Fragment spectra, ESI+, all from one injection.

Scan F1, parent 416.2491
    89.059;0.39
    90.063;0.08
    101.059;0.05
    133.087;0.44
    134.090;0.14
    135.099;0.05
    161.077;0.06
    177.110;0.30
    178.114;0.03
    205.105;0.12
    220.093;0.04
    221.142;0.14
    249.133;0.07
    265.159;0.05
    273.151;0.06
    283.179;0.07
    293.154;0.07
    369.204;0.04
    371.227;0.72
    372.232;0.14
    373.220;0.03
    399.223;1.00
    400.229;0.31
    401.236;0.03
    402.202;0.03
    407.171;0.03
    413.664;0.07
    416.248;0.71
Ion formula C17H38NO10+; adduct and structure open. This ion alone may not settle the call. Retention time: 176 s.
Peaks:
89.059 = C4H9O2+
101.059 = C5H9O2+
221.142 = C13H19NO2+•
371.227 = C16H35O9+ (CH3NO lost)
399.223 = C17H35O10+ (NH3 lost)
416.248 = C17H38NO10+ precursor

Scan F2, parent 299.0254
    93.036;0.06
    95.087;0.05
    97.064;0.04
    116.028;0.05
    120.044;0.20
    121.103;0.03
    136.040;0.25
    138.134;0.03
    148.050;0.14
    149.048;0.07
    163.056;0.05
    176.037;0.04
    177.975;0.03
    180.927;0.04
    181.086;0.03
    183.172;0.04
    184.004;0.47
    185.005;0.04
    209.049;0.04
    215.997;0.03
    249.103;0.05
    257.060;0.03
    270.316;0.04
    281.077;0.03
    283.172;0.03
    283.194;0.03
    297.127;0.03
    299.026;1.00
Ion C10H11N4O3S2+, likely [M+H]+ of C10H10N4O3S2; structure open. Class: Benzene and substituted derivatives. Retention time: 174 s.
Peaks:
97.064 = C6H9O+
116.028 = C3H6N3S+
120.044 = C7H6NO+
136.040 = C7H6NO2+
148.050 = C7H6N3O+
184.004 = C5H4N4O2S+•
209.049 = C8H9N4OS+ (C2H2O2S lost)
299.026 = C10H11N4O3S2+ precursor
Chance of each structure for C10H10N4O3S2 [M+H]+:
22% Cc1nnc(NS(=O)(=O)c2ccc(NC=O)cc2)s1 (in silico)
78% something else

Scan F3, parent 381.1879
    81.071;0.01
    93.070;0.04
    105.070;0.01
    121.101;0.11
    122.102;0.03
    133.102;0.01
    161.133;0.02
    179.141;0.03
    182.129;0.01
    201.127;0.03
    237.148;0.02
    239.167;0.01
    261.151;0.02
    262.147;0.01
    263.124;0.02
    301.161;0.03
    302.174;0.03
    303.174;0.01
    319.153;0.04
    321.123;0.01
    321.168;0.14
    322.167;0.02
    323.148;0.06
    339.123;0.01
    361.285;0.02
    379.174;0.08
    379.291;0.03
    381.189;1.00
Ion C18H30NaO7+, likely [M+Na]+ of C18H30O7; structure open. Retention time: 285 s.
Peaks:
93.070 = C7H9+
105.070 = C8H9+
121.101 = C9H13+
161.133 = C12H17+
179.141 = C10H20NaO+
201.127 = C14H17O+
237.148 = C14H21O3+
263.124 = C13H20NaO4+
301.161 = C13H26NaO6+ (C5H4O lost)
321.168 = C16H26NaO5+ (C2H4O2 lost)
381.189 = C18H30NaO7+ precursor
Chance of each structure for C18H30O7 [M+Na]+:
15% 2-[6-(2,4-diacetyloxybutyl)-3-methyloxan-2-yl]ethyl acetate, CC(=O)OCCC(CC1CCC(C)C(CCOC(C)=O)O1)OC(C)=O
85% something else

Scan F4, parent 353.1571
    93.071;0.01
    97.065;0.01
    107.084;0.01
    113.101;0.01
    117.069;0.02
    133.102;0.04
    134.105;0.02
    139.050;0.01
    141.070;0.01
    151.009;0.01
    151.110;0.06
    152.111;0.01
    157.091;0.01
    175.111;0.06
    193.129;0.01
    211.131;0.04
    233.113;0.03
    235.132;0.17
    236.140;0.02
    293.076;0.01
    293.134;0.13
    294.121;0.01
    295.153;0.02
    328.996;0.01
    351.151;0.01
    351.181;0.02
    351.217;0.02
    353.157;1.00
Ion C16H26NaO7+, likely [M+Na]+ of C16H26O7; structure open. Retention time: 261 s.
Peaks:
97.065 = C6H9O+
117.069 = C9H9+
141.070 = C11H9+
175.111 = C12H15O+
211.131 = C10H20NaO3+
233.113 = C12H18NaO3+
235.132 = C14H19O3+
236.140 = C14H20O3+•
293.134 = C14H22NaO5+ (C2H4O2 lost)
295.153 = C16H23O5+ (H3NaO2 lost)
353.157 = C16H26NaO7+ precursor

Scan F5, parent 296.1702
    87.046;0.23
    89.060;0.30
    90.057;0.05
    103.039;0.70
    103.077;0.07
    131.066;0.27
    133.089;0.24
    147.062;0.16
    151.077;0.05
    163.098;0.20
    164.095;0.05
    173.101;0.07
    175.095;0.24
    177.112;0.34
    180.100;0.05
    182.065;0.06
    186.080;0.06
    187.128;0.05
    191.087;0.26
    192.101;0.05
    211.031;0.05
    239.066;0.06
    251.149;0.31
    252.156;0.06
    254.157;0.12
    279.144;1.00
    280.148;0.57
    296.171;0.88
Ion formula C12H26NO7+; adduct and structure open. Retention time: 159 s.
Peaks:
89.060 = C4H9O2+
103.039 = C4H7O3+
163.098 = C10H13NO+•
175.095 = C8H15O4+
180.100 = C10H14NO2+
182.065 = C5H12NO6+
192.101 = C11H14NO2+
251.149 = C11H23O6+ (CH3NO lost)
279.144 = C12H23O7+ (NH3 lost)
296.171 = C12H26NO7+ precursor

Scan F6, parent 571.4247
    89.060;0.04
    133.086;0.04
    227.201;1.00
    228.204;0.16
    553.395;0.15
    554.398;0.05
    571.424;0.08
No annotation. Retention time: 380 s.

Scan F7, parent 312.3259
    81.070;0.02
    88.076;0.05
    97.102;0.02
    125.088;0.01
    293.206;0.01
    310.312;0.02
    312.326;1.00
Ion formula C20H42NO+; adduct and structure open. Retention time: 484 s.
Peaks:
81.070 = C6H9+
88.076 = C4H10NO+
97.102 = C7H13+
312.326 = C20H42NO+ precursor

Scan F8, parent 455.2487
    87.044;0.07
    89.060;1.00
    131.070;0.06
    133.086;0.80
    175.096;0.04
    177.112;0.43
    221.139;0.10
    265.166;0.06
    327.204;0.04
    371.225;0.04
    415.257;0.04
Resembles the [M+H]+ spectrum of decaethylene glycol (OCCOCCOCCOCCOCCOCCOCCOCCOCCOCCO, m/z 459.2800); the precursor differs by -H4. That gives C20H38O11 ([M+H]+). Probably four fewer hydrogens (two more double bonds or rings); the site is not known. Treat the relationship as a lead only. Retention time: 172 s.
Peaks:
87.044 = C4H7O2+
89.060 = C4H9O2+
131.070 = C6H11O3+
175.096 = C8H15O4+
221.139 = C10H21O5+
371.225 = C16H35O9+ (C4H4O2 lost)

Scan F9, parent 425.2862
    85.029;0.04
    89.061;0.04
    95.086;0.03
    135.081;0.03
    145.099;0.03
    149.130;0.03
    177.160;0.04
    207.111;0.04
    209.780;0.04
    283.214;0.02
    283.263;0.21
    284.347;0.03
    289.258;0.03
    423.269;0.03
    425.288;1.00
Ion formula C22H42NaO6+; adduct and structure open. This ion alone may not settle the call. Retention time: 453 s.
Peaks:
85.029 = C4H5O2+
95.086 = C7H11+
283.263 = C18H35O2+
425.288 = C22H42NaO6+ precursor

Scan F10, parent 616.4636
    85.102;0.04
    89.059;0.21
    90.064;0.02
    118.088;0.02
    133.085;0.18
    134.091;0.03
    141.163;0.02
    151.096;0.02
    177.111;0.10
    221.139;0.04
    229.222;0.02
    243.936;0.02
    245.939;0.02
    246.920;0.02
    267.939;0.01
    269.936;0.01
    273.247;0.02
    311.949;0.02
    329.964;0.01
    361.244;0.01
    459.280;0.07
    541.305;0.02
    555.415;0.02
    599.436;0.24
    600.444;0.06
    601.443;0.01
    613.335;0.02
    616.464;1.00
Ion C30H66NO11+, likely [M+NH4]+ of C30H62O11; structure open. Class: Organooxygen compounds. Retention time: 356 s.
Peaks:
85.102 = C6H13+
89.059 = C4H9O2+
141.163 = C10H21+
151.096 = C6H15O4+
221.139 = C10H21O5+
459.280 = C20H43O11+
599.436 = C30H63O11+ (NH3 lost)
616.464 = C30H66NO11+ precursor
Chance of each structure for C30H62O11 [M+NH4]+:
46% CCCCCCCCCCOCCOCCOCCOCCOCCOCCOCCOCCOCCOCCO
54% something else

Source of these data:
Organism or sample type: Homo sapiens
Instrument: maXis impact HD
This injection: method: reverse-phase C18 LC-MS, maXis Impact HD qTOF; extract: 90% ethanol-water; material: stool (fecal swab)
Data set: American Gut Phase 1 - Metabolomics
